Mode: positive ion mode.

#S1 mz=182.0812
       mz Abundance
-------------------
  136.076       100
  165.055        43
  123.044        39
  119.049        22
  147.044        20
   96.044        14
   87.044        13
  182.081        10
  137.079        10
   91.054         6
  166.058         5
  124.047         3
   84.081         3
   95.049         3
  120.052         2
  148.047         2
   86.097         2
Level 2: Tyrosine | C9H11NO3 | [M+H]+ | c1(CC(N)C(=O)O)ccc(O)cc1. Compound class: Organic acids and derivatives / Carboxylic acids and derivatives. It comes off at 18 s.
Peak formulas, by exact mass: 182.081 = precursor; 165.055 = C9H9O3+ loss of NH3; 147.044 = C9H7O2+ loss of H2O + NH3; 136.076 = C8H10NO+ loss of CH2O2; 123.044 = C7H7O2+ loss of C2H5NO; 119.049 = C8H7O+ loss of CH5NO2; 95.049 = C6H7O+ loss of C3H5NO2; 91.054 = C7H7+ loss of C2H5NO3

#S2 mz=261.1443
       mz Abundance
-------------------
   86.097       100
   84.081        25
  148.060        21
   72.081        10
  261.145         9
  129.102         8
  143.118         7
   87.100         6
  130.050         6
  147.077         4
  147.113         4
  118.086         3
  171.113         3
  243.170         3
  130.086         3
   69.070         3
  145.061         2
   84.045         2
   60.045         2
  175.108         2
Level 2: Leu-Glu | C11H20N2O5 | [M+H]+ | CC(C)CC(N)C(=O)NC(CCC(=O)O)C(=O)O Isomers are not excluded. Belongs to Organic acids and derivatives / Carboxylic acids and derivatives. It comes off at 26 s.
Peak formulas, by exact mass: 261.145 = precursor; 171.113 = C8H15N2O2+ loss of C3H6O3; 148.060 = C5H10NO4+; 147.113 = C6H15N2O2+; 147.077 = C5H11N2O3+; 145.061 = C5H9N2O3+; 143.118 = C7H15N2O+; 130.086 = C6H12NO2+; 130.050 = C5H8NO3+; 129.102 = C6H13N2O+; 118.086 = C5H12NO2+; 86.097 = C5H12N+; 84.081 = C5H10N+; 84.045 = C4H6NO+; 72.081 = C4H10N+; 69.070 = C5H9+; 60.045 = C2H6NO+

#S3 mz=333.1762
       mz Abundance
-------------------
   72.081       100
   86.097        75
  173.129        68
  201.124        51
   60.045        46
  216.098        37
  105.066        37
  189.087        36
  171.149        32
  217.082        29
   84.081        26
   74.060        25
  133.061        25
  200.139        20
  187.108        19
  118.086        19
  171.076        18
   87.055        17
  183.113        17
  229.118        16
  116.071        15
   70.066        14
C13H25N4O6+; most likely C13H24N4O6 as [M+H]+. No structure assigned. It comes off at 26 s.
Peak formulas, by exact mass: 229.118 = C10H17N2O4+; 217.082 = C8H13N2O5+; 216.098 = C8H14N3O4+; 201.124 = C9H17N2O3+; 200.139 = C9H18N3O2+; 189.087 = C7H13N2O4+; 187.108 = C8H15N2O3+; 183.113 = C9H15N2O2+; 173.129 = C8H17N2O2+; 171.149 = C9H19N2O+; 171.076 = C7H11N2O3+; 133.061 = C4H9N2O3+; 118.086 = C5H12NO2+; 116.071 = C5H10NO2+; 105.066 = C3H9N2O2+; 87.055 = C3H7N2O+; 86.097 = C5H12N+; 84.081 = C5H10N+; 74.060 = C3H8NO+; 72.081 = C4H10N+; 70.066 = C4H8N+; 60.045 = C2H6NO+

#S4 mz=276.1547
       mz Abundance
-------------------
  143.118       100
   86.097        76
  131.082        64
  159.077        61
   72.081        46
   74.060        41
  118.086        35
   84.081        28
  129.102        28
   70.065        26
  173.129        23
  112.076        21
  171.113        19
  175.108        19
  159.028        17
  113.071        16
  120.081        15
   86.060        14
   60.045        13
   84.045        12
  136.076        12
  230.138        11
C11H22N3O5+; most likely C11H21N3O5 as [M+H]+. No structure assigned. Likely class: Polypeptides. It comes off at 29 s.
Peak formulas, by exact mass: 175.108 = C7H15N2O3+; 173.129 = C8H17N2O2+; 171.113 = C8H15N2O2+; 159.077 = C6H11N2O3+; 159.028 = C4H5N3O4+•; 143.118 = C7H15N2O+; 136.076 = C8H10NO+; 131.082 = C5H11N2O2+; 129.102 = C6H13N2O+; 118.086 = C5H12NO2+; 113.071 = C5H9N2O+; 112.076 = C6H10NO+; 86.097 = C5H12N+; 86.060 = C4H8NO+; 84.081 = C5H10N+; 84.045 = C4H6NO+; 74.060 = C3H8NO+; 72.081 = C4H10N+; 70.065 = C4H8N+; 60.045 = C2H6NO+
Chance of each structure for C11H21N3O5 [M+H]+: 0.15 Gly-Leu-Ser, CC(C)CC(NC(=O)CN)C(=O)NC(CO)C(=O)O; 0.85 none of these

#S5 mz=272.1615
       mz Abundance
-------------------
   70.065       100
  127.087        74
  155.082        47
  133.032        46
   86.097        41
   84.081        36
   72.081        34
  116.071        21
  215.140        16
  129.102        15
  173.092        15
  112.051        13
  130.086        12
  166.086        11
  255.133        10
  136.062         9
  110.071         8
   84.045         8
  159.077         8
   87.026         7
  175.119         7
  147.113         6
C12H22N3O4+; most likely C12H21N3O4 as [M+H]+. No structure assigned. It comes off at 31 s.
Peak formulas, by exact mass: 255.133 = C12H19N2O4+ loss of NH3; 215.140 = C10H19N2O3+ loss of C2H3NO; 173.092 = C7H13N2O3+ loss of C5H9NO; 166.086 = C9H12NO2+; 159.077 = C6H11N2O3+; 155.082 = C7H11N2O2+; 147.113 = C6H15N2O2+; 130.086 = C6H12NO2+; 129.102 = C6H13N2O+; 127.087 = C6H11N2O+; 116.071 = C5H10NO2+; 112.051 = C4H6N3O+; 110.071 = C5H8N3+; 86.097 = C5H12N+; 84.081 = C5H10N+; 84.045 = C4H6NO+; 72.081 = C4H10N+; 70.065 = C4H8N+
Chance of each structure for C12H21N3O4 [M+H]+: 0.14 Gly-Pro-Val, CC(C)C(NC(=O)C1CCCN1C(=O)CN)C(=O)O; 0.86 none of these

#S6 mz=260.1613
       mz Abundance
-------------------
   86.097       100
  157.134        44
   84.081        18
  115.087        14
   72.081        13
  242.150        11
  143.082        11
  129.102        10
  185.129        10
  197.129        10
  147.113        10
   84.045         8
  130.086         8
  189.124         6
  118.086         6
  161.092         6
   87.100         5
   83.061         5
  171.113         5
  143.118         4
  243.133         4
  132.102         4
C11H22N3O4+; most likely C11H21N3O4 as [M+H]+. No structure assigned. It comes off at 31 s.
Peak formulas, by exact mass: 243.133 = C11H19N2O4+ loss of NH3; 242.150 = C11H20N3O3+ loss of H2O; 197.129 = C10H17N2O2+ loss of CH5NO2; 189.124 = C8H17N2O3+ loss of C3H5NO; 185.129 = C9H17N2O2+ loss of C2H5NO2; 171.113 = C8H15N2O2+ loss of C3H7NO2; 161.092 = C6H13N2O3+ loss of C5H9NO; 157.134 = C8H17N2O+; 147.113 = C6H15N2O2+; 143.118 = C7H15N2O+; 143.082 = C6H11N2O2+; 132.102 = C6H14NO2+; 130.086 = C6H12NO2+; 129.102 = C6H13N2O+; 118.086 = C5H12NO2+; 115.087 = C5H11N2O+; 86.097 = C5H12N+; 84.081 = C5H10N+; 84.045 = C4H6NO+; 83.061 = C4H7N2+; 72.081 = C4H10N+

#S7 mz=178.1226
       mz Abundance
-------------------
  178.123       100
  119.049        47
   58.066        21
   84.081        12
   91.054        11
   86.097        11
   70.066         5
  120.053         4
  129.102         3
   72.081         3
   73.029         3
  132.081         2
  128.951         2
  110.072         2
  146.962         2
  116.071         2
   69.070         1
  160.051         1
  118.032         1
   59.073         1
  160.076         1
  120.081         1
Composition C11H16NO+; not identified further. It comes off at 33 s.
Peak formulas, by exact mass: 178.123 = precursor; 132.081 = C9H10N+ loss of C2H6O; 119.049 = C8H7O+ loss of C3H9N; 91.054 = C7H7+ loss of C4H9NO; 86.097 = C5H12N+ loss of C6H4O; 84.081 = C5H10N+ loss of C6H6O; 72.081 = C4H10N+; 70.066 = C4H8N+; 58.066 = C3H8N+
Chance of each structure for C11H16NO [M]+: 0.38 (2-formylphenyl)methyl-trimethylazanium, C[N+](C)(C)Cc1ccccc1C=O; 0.18 (3-formylphenyl)methyl-trimethylazanium, C[N+](C)(C)Cc1cccc(C=O)c1; 0.08 trimethyl(phenacyl)azanium, C[N+](C)(C)CC(=O)c1ccccc1; 0.05 (4-formylphenyl)methyl-trimethylazanium, C[N+](C)(C)Cc1ccc(C=O)cc1; 0.31 none of these

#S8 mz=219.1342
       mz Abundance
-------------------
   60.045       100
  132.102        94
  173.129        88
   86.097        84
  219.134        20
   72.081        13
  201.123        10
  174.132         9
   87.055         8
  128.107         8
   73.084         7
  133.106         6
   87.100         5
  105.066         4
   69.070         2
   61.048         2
Level 2: Serylleucine | C9H18N2O4 | [M+H]+ | CC(C)CC(NC(=O)C(N)CO)C(=O)O Alternative with the same formula: Ser-Ile (CCC(C)C(NC(=O)C(N)CO)C(=O)O). Class: Organic acids and derivatives / Carboxylic acids and derivatives. It comes off at 33 s.
Peak formulas, by exact mass: 219.134 = precursor; 201.123 = C9H17N2O3+ loss of H2O; 173.129 = C8H17N2O2+ loss of CH2O2; 132.102 = C6H14NO2+ loss of C3H5NO2; 128.107 = C7H14NO+ loss of C2H5NO3; 105.066 = C3H9N2O2+; 87.055 = C3H7N2O+; 86.097 = C5H12N+; 72.081 = C4H10N+; 69.070 = C5H9+; 60.045 = C2H6NO+

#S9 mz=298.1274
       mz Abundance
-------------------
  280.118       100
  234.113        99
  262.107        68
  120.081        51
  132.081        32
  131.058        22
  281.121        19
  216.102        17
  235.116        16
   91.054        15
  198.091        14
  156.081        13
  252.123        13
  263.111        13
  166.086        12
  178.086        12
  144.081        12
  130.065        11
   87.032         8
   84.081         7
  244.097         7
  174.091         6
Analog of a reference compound (O=CC(NC(Cc1ccccc1)C(=O)O)C(O)C(O)C(O)CO); mass difference -30.0106, -CH2O. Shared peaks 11, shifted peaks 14. So [M+H]+ of C14H19NO6. The formula is firmer than the structure. It comes off at 34 s.
Peak formulas, by exact mass: 280.118 = C14H18NO5+ loss of H2O; 262.107 = C14H16NO4+ loss of 2 H2O; 252.123 = C13H18NO4+ loss of CH2O2; 244.097 = C14H14NO3+ loss of 3 H2O; 234.113 = C13H16NO3+ loss of CH2O2 + H2O; 216.102 = C13H14NO2+ loss of CH6O4; 198.091 = C13H12NO+; 178.086 = C10H12NO2+; 174.091 = C11H12NO+; 166.086 = C9H12NO2+; 156.081 = C11H10N+; 144.081 = C10H10N+; 132.081 = C9H10N+; 130.065 = C9H8N+; 91.054 = C7H7+

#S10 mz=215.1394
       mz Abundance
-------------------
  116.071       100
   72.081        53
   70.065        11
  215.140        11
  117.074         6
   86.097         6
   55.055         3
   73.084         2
Neutral formula C10H18N2O3 ([M+H]+); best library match Valylproline, SMILES CC(C)C(N)C(=O)N1CCCC1C(=O)O. It comes off at 36 s.
Peak formulas, by exact mass: 215.140 = precursor; 116.071 = C5H10NO2+ (piece *N1CCCC1C(=O)O); 86.097 = C5H12N+; 72.081 = C4H10N+ valine immonium; 70.065 = C4H8N+ pyrrolinium (proline/pyrrolidine immonium); 55.055 = C4H7+

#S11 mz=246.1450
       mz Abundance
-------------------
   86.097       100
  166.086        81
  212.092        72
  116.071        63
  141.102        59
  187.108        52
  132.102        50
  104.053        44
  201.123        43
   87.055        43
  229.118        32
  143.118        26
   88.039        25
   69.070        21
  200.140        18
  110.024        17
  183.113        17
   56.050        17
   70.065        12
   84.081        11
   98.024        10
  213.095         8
Composition C10H20N3O4+; not identified further. Likely class: Carboxylic acids and derivatives. It comes off at 36 s.
Peak formulas, by exact mass: 229.118 = C10H17N2O4+ loss of NH3; 201.123 = C9H17N2O3+ loss of CH3NO; 200.140 = C9H18N3O2+ loss of CH2O2; 187.108 = C8H15N2O3+ loss of C2H5NO; 183.113 = C9H15N2O2+ loss of CH5NO2; 166.086 = C9H12NO2+ loss of CH8N2O2; 143.118 = C7H15N2O+; 141.102 = C7H13N2O+; 132.102 = C6H14NO2+; 116.071 = C5H10NO2+; 110.024 = C5H4NO2+; 98.024 = C4H4NO2+; 88.039 = C3H6NO2+; 87.055 = C3H7N2O+; 86.097 = C5H12N+; 84.081 = C5H10N+; 70.065 = C4H8N+; 69.070 = C5H9+; 56.050 = C3H6N+

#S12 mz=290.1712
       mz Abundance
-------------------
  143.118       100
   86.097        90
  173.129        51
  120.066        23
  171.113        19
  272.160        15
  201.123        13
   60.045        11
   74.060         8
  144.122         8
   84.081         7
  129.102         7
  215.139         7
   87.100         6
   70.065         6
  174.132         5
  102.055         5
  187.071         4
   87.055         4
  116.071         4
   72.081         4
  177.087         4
C12H24N3O5+; most likely C12H23N3O5 as [M+H]+. No structure assigned. It comes off at 39 s.
Peak formulas, by exact mass: 272.160 = C12H22N3O4+ loss of H2O; 215.139 = C10H19N2O3+ loss of C2H5NO2; 201.123 = C9H17N2O3+ loss of C3H7NO2; 187.071 = C7H11N2O4+; 173.129 = C8H17N2O2+; 171.113 = C8H15N2O2+; 143.118 = C7H15N2O+; 129.102 = C6H13N2O+; 102.055 = C4H8NO2+; 87.055 = C3H7N2O+; 86.097 = C5H12N+; 84.081 = C5H10N+; 74.060 = C3H8NO+; 70.065 = C4H8N+; 60.045 = C2H6NO+
Chance of each structure for C12H23N3O5 [M+H]+: 0.08 Leu-Ser-Ala, CC(C)CC(N)C(=O)NC(CO)C(=O)NC(C)C(=O)O; 0.07 Ser-Leu-Ala, CC(C)CC(NC(=O)C(N)CO)C(=O)NC(C)C(=O)O; 0.06 Gly-Leu-Thr, CC(C)CC(NC(=O)CN)C(=O)NC(C(=O)O)C(C)O; 0.79 none of these

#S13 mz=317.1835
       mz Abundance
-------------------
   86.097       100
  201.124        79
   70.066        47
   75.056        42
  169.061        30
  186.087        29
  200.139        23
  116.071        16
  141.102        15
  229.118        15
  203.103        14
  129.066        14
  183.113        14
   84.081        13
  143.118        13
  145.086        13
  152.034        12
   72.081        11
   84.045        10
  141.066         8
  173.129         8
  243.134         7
C13H25N4O5+; most likely C13H24N4O5 as [M+H]+. No structure assigned. Likely class: Carboxylic acids and derivatives. It comes off at 40 s.
Peak formulas, by exact mass: 243.134 = C11H19N2O4+ loss of C2H6N2O; 229.118 = C10H17N2O4+ loss of C3H8N2O; 203.103 = C8H15N2O4+; 201.124 = C9H17N2O3+; 200.139 = C9H18N3O2+; 186.087 = C7H12N3O3+; 183.113 = C9H15N2O2+; 173.129 = C8H17N2O2+; 169.061 = C7H9N2O3+; 152.034 = C7H6NO3+; 145.086 = C7H13O3+; 143.118 = C7H15N2O+; 141.102 = C7H13N2O+; 141.066 = C6H9N2O2+; 129.066 = C5H9N2O2+; 116.071 = C5H10NO2+; 86.097 = C5H12N+; 84.081 = C5H10N+; 84.045 = C4H6NO+; 75.056 = C2H7N2O+; 72.081 = C4H10N+; 70.066 = C4H8N+

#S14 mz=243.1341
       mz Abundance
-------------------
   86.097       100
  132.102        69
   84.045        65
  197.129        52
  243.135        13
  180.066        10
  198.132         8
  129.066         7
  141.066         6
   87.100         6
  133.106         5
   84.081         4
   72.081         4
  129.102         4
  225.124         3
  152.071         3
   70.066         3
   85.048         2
Composition C11H19N2O4+; not identified further. Likely class: Carboxylic acids and derivatives. It comes off at 44 s.
Peak formulas, by exact mass: 243.135 = precursor; 197.129 = C10H17N2O2+ loss of CH2O2; 180.066 = C9H10NO3+ loss of C2H9NO; 141.066 = C6H9N2O2+; 132.102 = C6H14NO2+; 129.066 = C5H9N2O2+; 86.097 = C5H12N+; 84.081 = C5H10N+; 84.045 = C4H6NO+

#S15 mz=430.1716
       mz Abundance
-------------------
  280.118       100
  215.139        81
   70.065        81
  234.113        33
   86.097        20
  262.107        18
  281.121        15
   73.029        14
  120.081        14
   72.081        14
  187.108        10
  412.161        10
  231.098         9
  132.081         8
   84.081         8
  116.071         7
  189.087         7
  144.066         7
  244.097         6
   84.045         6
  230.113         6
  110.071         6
C19H28NO10+; most likely C19H27NO10 as [M+H]+. No structure assigned. It comes off at 47 s.
Peak formulas, by exact mass: 412.161 = C19H26NO9+ loss of H2O; 280.118 = C14H18NO5+; 262.107 = C14H16NO4+; 234.113 = C13H16NO3+; 144.066 = C6H10NO3+; 132.081 = C9H10N+; 116.071 = C5H10NO2+; 86.097 = C5H12N+; 84.081 = C5H10N+; 84.045 = C4H6NO+; 73.029 = C3H5O2+; 72.081 = C4H10N+; 70.065 = C4H8N+

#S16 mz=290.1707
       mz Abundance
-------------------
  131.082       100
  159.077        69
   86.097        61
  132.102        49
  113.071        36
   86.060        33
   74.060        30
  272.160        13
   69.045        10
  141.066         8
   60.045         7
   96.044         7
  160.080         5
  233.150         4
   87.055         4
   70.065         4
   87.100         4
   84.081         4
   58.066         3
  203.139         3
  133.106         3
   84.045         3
C12H24N3O5+; most likely C12H23N3O5 as [M+H]+. No structure assigned. Likely class: Carboxylic acids and derivatives. It comes off at 49 s.
Peak formulas, by exact mass: 272.160 = C12H22N3O4+ loss of H2O; 233.150 = C10H21N2O4+ loss of C2H3NO; 159.077 = C6H11N2O3+; 141.066 = C6H9N2O2+; 132.102 = C6H14NO2+; 131.082 = C5H11N2O2+; 113.071 = C5H9N2O+; 96.044 = C5H6NO+; 87.055 = C3H7N2O+; 86.097 = C5H12N+; 86.060 = C4H8NO+; 74.060 = C3H8NO+; 69.045 = C3H5N2+; 60.045 = C2H6NO+
Chance of each structure for C12H23N3O5 [M+H]+: 0.12 Gly-Thr-Leu, CC(C)CC(NC(=O)C(NC(=O)CN)C(C)O)C(=O)O; 0.03 Ser-Ala-Leu, CC(C)CC(NC(=O)C(C)NC(=O)C(N)CO)C(=O)O; 0.85 none of these

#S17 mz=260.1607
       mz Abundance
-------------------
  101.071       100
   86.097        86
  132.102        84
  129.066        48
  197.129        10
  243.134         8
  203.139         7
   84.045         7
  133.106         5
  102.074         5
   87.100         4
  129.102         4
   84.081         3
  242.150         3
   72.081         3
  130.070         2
C11H22N3O4+; most likely C11H21N3O4 as [M+H]+. No structure assigned. Likely class: Carboxylic acids and derivatives. It comes off at 50 s.
Peak formulas, by exact mass: 243.134 = C11H19N2O4+ loss of NH3; 203.139 = C9H19N2O3+ loss of C2H3NO; 197.129 = C10H17N2O2+ loss of CH5NO2; 132.102 = C6H14NO2+; 129.066 = C5H9N2O2+; 101.071 = C4H9N2O+; 86.097 = C5H12N+; 84.045 = C4H6NO+

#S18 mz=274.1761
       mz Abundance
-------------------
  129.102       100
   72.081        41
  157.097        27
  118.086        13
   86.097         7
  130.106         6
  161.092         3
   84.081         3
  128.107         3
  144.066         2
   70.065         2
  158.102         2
C12H24N3O4+; most likely C12H23N3O4 as [M+H]+. No structure assigned. It comes off at 53 s.
Peak formulas, by exact mass: 157.097 = C7H13N2O2+; 129.102 = C6H13N2O+; 118.086 = C5H12NO2+; 86.097 = C5H12N+; 72.081 = C4H10N+
Chance of each structure for C12H23N3O4 [M+H]+: 0.45 Gly-Val-Val, CC(C)C(NC(=O)C(NC(=O)CN)C(C)C)C(=O)O; 0.05 Val-Gly-Val, CC(C)C(N)C(=O)NCC(=O)NC(C(=O)O)C(C)C; 0.50 none of these

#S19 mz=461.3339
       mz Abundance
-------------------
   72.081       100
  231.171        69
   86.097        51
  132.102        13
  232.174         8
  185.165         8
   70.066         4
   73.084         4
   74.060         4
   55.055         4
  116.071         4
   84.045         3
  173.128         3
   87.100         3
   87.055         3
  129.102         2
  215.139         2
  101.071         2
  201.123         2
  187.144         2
Composition C22H45N4O6+; not identified further. Likely class: Carboxylic acids and derivatives. It comes off at 57 s.
Peak formulas, by exact mass: 231.171 = C11H23N2O3+; 185.165 = C10H21N2O+; 132.102 = C6H14NO2+; 86.097 = C5H12N+; 72.081 = C4H10N+; 70.066 = C4H8N+

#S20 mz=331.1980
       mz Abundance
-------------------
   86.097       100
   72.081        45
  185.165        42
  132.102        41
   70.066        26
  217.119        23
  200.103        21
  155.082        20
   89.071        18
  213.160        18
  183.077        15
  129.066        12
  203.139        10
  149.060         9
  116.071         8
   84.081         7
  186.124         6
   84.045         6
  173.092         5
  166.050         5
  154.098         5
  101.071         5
C14H27N4O5+; most likely C14H26N4O5 as [M+H]+. No structure assigned. It comes off at 60 s.
Peak formulas, by exact mass: 217.119 = C9H17N2O4+; 213.160 = C11H21N2O2+; 203.139 = C9H19N2O3+; 200.103 = C8H14N3O3+; 186.124 = C8H16N3O2+; 185.165 = C10H21N2O+; 183.077 = C8H11N2O3+; 173.092 = C7H13N2O3+; 166.050 = C8H8NO3+; 155.082 = C7H11N2O2+; 154.098 = C7H12N3O+; 149.060 = C9H9O2+; 132.102 = C6H14NO2+; 129.066 = C5H9N2O2+; 116.071 = C5H10NO2+; 101.071 = C4H9N2O+; 89.071 = C3H9N2O+; 86.097 = C5H12N+; 84.081 = C5H10N+; 84.045 = C4H6NO+; 72.081 = C4H10N+; 70.066 = C4H8N+
Chance of each structure for C14H26N4O5 [M+H]+: 0.06 Gln-Ala-Ile, CCC(C)C(NC(=O)C(C)NC(=O)C(N)CCC(N)=O)C(=O)O; 0.05 Gln-Ala-Leu, CC(C)CC(NC(=O)C(C)NC(=O)C(N)CCC(N)=O)C(=O)O; 0.89 none of these

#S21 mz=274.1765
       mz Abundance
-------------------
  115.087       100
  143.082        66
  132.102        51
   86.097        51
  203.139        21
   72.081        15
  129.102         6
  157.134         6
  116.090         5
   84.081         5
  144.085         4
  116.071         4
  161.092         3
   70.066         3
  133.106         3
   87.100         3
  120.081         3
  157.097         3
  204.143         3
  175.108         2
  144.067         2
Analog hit: Ala-Ala-Ala | CC(N)C(=O)NC(C)C(=O)NC(C)C(=O)O | [M+H]+ | delta +42.0470 | +C3H6. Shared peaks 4, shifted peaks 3. So [M+H]+ of C12H23N3O4. The link is tentative. It comes off at 63 s.
Peak formulas, by exact mass: 203.139 = C9H19N2O3+ loss of C3H5NO; 161.092 = C6H13N2O3+; 157.134 = C8H17N2O+; 143.082 = C6H11N2O2+; 132.102 = C6H14NO2+; 115.087 = C5H11N2O+

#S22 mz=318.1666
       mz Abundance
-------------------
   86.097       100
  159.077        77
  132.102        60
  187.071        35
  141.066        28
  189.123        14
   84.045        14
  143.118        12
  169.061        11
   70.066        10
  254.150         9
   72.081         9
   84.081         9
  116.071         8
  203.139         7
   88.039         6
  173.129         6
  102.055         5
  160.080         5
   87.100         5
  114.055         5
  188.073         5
C13H24N3O6+; most likely C13H23N3O6 as [M+H]+. No structure assigned. Likely class: Carboxylic acids and derivatives. It comes off at 64 s.
Peak formulas, by exact mass: 254.150 = C12H20N3O3+ loss of CH2O2 + H2O; 203.139 = C9H19N2O3+; 189.123 = C8H17N2O3+; 187.071 = C7H11N2O4+; 173.129 = C8H17N2O2+; 169.061 = C7H9N2O3+; 159.077 = C6H11N2O3+; 143.118 = C7H15N2O+; 141.066 = C6H9N2O2+; 132.102 = C6H14NO2+; 116.071 = C5H10NO2+; 114.055 = C5H8NO2+; 102.055 = C4H8NO2+; 88.039 = C3H6NO2+; 86.097 = C5H12N+; 84.081 = C5H10N+; 84.045 = C4H6NO+; 72.081 = C4H10N+; 70.066 = C4H8N+
Chance of each structure for C13H23N3O6 [M+H]+: 0.16 Glu-Gly-Leu, CC(C)CC(NC(=O)CNC(=O)C(N)CCC(=O)O)C(=O)O; 0.08 Glu-Gly-Ile, CCC(C)C(NC(=O)CNC(=O)C(N)CCC(=O)O)C(=O)O; 0.76 none of these

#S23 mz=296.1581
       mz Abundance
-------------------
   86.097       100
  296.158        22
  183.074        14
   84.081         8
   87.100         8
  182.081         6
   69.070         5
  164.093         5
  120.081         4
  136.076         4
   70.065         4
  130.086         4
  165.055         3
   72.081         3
C12H23N3NaO4+; most likely C12H23N3O4 as [M+Na]+. No structure assigned. This ion alone may not settle the call. It comes off at 65 s.
Peak formulas, by exact mass: 296.158 = precursor; 183.074 = C6H12N2NaO3+; 182.081 = C9H12NO3+; 136.076 = C8H10NO+; 86.097 = C5H12N+; 84.081 = C5H10N+; 69.070 = C5H9+

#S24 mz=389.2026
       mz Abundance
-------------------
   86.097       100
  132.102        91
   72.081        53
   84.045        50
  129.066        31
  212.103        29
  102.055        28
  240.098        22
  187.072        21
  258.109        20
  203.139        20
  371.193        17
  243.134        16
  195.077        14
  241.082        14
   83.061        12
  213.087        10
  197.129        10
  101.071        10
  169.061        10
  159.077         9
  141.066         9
C16H29N4O7+; most likely C16H28N4O7 as [M+H]+. No structure assigned. It comes off at 68 s.
Peak formulas, by exact mass: 371.193 = C16H27N4O6+ loss of H2O; 258.109 = C10H16N3O5+; 243.134 = C11H19N2O4+; 241.082 = C10H13N2O5+; 240.098 = C10H14N3O4+; 213.087 = C9H13N2O4+; 212.103 = C9H14N3O3+; 203.139 = C9H19N2O3+; 197.129 = C10H17N2O2+; 195.077 = C9H11N2O3+; 187.072 = C7H11N2O4+; 169.061 = C7H9N2O3+; 159.077 = C6H11N2O3+; 141.066 = C6H9N2O2+; 132.102 = C6H14NO2+; 129.066 = C5H9N2O2+; 102.055 = C4H8NO2+; 101.071 = C4H9N2O+; 86.097 = C5H12N+; 84.045 = C4H6NO+; 83.061 = C4H7N2+; 72.081 = C4H10N+
Chance of each structure for C16H28N4O7 [M+H]+: 0.06 Gln-Glu-Ile, CCC(C)C(NC(=O)C(CCC(=O)O)NC(=O)C(N)CCC(N)=O)C(=O)O; 0.04 Glu-Gln-Ile, CCC(C)C(NC(=O)C(CCC(N)=O)NC(=O)C(N)CCC(=O)O)C(=O)O; 0.90 none of these

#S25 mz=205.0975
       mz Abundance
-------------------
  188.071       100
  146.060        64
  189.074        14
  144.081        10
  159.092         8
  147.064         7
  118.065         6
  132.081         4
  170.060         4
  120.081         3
Neutral formula C11H12N2O2 ([M+H]+); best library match Tryptophan, SMILES OC(=O)C(N)Cc1c[nH]c2ccccc12. Alternative with the same formula: O=C(O)CNCc1c[nH]c2ccccc12. (Organoheterocyclic compounds > Indoles and derivatives). It comes off at 69 s.
Peak formulas, by exact mass: 188.071 = C11H10NO2+ loss of NH3; 170.060 = C11H8NO+ loss of H2O + NH3; 159.092 = C10H11N2+ loss of CH2O2; 146.060 = C9H8NO+ loss of C2H5NO; 144.081 = C10H10N+ loss of CH3NO2; 132.081 = C9H10N+ loss of C2H3NO2; 118.065 = C8H8N+ loss of C3H5NO2

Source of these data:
Source: Mus musculus
Acquired on: QExactive
Preparation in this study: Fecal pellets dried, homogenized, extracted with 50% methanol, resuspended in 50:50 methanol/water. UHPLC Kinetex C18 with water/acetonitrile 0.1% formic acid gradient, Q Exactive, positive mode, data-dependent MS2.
Material: feces
Time: 2 weeks
Strain: DBA/2J
Data set: Mouse Paroxetine administration
Repository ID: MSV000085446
